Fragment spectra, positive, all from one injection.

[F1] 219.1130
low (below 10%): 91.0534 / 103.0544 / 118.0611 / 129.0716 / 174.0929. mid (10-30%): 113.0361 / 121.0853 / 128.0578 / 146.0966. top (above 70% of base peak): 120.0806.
Ion C12H15N2O2+, likely [M+H]+ of C12H14N2O2; structure open. Retention time: 2.5 min.
Structure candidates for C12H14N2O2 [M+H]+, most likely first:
- Cyclo(L-Phe-Ala), CC1NC(=O)C(Cc2ccccc2)NC1=O 45%
- something else 55%
Peak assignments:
- 91.0534 C7H7+
- 103.0544 C8H7+
- 120.0806 C8H10N+ (C4H5NO2 lost)
- 146.0966 C10H12N+ (C2H3NO2 lost)

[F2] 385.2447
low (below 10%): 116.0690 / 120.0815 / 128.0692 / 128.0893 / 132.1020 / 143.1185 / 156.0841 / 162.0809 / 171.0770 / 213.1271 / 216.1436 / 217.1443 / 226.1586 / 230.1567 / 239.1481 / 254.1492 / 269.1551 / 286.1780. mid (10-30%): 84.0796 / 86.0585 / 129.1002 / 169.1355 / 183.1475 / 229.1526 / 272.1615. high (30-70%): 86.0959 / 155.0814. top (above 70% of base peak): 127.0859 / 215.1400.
Ion C18H33N4O5+, likely [M+H]+ of C18H32N4O5; structure open. Retention time: 2.4 min.
Structure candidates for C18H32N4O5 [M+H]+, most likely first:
- CC(C)CC(N)C(=O)NCC(=O)N1CCCC1C(=O)NC(C(=O)O)C(C)C (in silico) 9%
- CCC(C)C(N)C(=O)NCC(=O)N1CCCC1C(=O)NC(C(=O)O)C(C)C (in silico) 6%
- something else 85%
Peak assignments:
- 86.0959 C5H12N+
- 120.0815 C8H10N+
- 127.0859 C6H11N2O+
- 132.1020 C6H14NO2+
- 143.1185 C7H15N2O+
- 155.0814 C7H11N2O2+
- 171.0770 C7H11N2O3+
- 213.1271 C15H17O+
- 215.1400 C10H19N2O3+
- 226.1586 C16H20N+
- 254.1492 C12H20N3O3+

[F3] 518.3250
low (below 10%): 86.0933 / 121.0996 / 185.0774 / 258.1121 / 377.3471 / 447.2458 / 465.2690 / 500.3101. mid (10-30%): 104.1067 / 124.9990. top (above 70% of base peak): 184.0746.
Fragments are those of a lysophosphatidylcholine. Mass fits LPC 18:3, C26H48NO7P, as [M+H]+. Retention time: 5.7 min.
Peak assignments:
- 104.1067 C5H14NO+
- 124.9990 C2H6O4P+
- 184.0746 C12H10NO+
- 258.1121 C15H16NO3+
- 500.3101 C26H47NO6P+ (H2O lost)

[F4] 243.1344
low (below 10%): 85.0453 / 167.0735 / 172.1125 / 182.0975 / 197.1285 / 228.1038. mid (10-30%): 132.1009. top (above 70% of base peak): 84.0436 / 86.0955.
The ion is C11H19N2O4+. Retention time: 2.5 min.
Peak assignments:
- 84.0436 C4H6NO+
- 86.0955 C5H12N+
- 132.1009 C6H14NO2+
- 197.1285 C10H17N2O2+ (CH2O2 lost)

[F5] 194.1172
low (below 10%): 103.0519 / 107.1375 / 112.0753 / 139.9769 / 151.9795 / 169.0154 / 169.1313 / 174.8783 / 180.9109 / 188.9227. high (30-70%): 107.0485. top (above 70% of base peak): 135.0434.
The ion is C11H16NO2+. Retention time: 4.5 min.
Peak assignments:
- 107.0485 C7H7O+ (C4H9NO lost)
- 112.0753 C6H10NO+ (C5H6O lost)
- 135.0434 C8H7O2+ (C3H9N lost)

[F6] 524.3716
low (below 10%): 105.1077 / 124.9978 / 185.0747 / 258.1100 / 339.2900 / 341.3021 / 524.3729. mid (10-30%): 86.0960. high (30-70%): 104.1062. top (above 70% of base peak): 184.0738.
Fragments are those of a lysophosphatidylcholine. Mass fits LPC 18:0, C26H54NO7P, as [M+H]+. Retention time: 6.6 min.
Peak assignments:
- 86.0960 C5H12N+
- 104.1062 C5H14NO+
- 184.0738 C5H15NO4P+
- 258.1100 C8H21NO6P+
- 339.2900 C21H39O3+
- 524.3729 C26H55NO7P+ (precursor)

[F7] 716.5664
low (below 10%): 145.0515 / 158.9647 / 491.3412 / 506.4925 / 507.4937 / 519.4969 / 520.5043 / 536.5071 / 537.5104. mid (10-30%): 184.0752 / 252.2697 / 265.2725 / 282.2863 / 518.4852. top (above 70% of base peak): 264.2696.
Lipid HexCer 34:1;O3 (C40H77NO9, [M+H]+); chains and positions are not fixed. Retention time: 7.0 min.
Peak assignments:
- 184.0752 C12H10NO+
- 252.2697 C17H34N+
- 264.2696 C18H34N+
- 506.4925 C33H64NO2+
- 507.4937 C37H63+
- 518.4852 C38H62+•

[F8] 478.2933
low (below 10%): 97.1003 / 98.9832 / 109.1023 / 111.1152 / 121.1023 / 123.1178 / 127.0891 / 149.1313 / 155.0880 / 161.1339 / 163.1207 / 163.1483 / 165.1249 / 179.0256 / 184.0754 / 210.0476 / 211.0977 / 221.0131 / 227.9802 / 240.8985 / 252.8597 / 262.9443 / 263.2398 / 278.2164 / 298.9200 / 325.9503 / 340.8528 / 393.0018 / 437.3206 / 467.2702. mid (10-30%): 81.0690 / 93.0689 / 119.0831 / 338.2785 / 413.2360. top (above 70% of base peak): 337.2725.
The ion is C23H45NO7P+. Retention time: 5.9 min.
Peak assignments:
- 81.0690 C6H9+
- 93.0689 C7H9+
- 97.1003 C7H13+
- 98.9832 H4O4P+
- 163.1483 C12H19+
- 184.0754 C12H10NO+
- 337.2725 C21H37O3+

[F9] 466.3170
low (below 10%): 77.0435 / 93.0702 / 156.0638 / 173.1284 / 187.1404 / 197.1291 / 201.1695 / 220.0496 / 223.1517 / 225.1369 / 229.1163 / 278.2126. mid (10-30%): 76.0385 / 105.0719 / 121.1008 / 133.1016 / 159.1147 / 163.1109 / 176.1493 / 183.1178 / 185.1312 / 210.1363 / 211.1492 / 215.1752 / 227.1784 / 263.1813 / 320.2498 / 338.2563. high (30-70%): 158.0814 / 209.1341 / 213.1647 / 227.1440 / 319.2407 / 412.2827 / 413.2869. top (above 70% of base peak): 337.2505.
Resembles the [M+H]+ spectrum of Ala-CA (CC(NC(=O)CCC(C)C1CCC2C3C(O)CC4CC(O)CCC4(C)C3CC(O)C12C)C(=O)O, m/z 480.3320); the precursor differs by -CH2. That gives C26H43NO6 ([M+H]+). Treat the relationship as a lead only. Retention time: 4.2 min.
Peak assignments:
- 76.0385 C2H6NO2+
- 93.0702 C7H9+
- 133.1016 C10H13+
- 158.0814 C7H12NO3+
- 185.1312 C14H17+
- 213.1647 C16H21+
- 227.1440 C16H19O+
- 227.1784 C17H23+
- 319.2407 C24H31+
- 320.2498 C24H32+•
- 337.2505 C24H33O+
- 412.2827 C26H38NO3+ (3 H2O lost)
- 413.2869 C23H41O6+ (C3H3N lost)

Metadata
Organism: Lactobacillus jensenii
MS platform: maXis
Extract: methanol
Time: 72 h anaerobic incubation
Strain: Lactobacillus jensenii EX849587VC06
Material: bacterial culture
Method: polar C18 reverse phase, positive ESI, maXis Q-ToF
Medium: fecal culture medium with bile salts
Project: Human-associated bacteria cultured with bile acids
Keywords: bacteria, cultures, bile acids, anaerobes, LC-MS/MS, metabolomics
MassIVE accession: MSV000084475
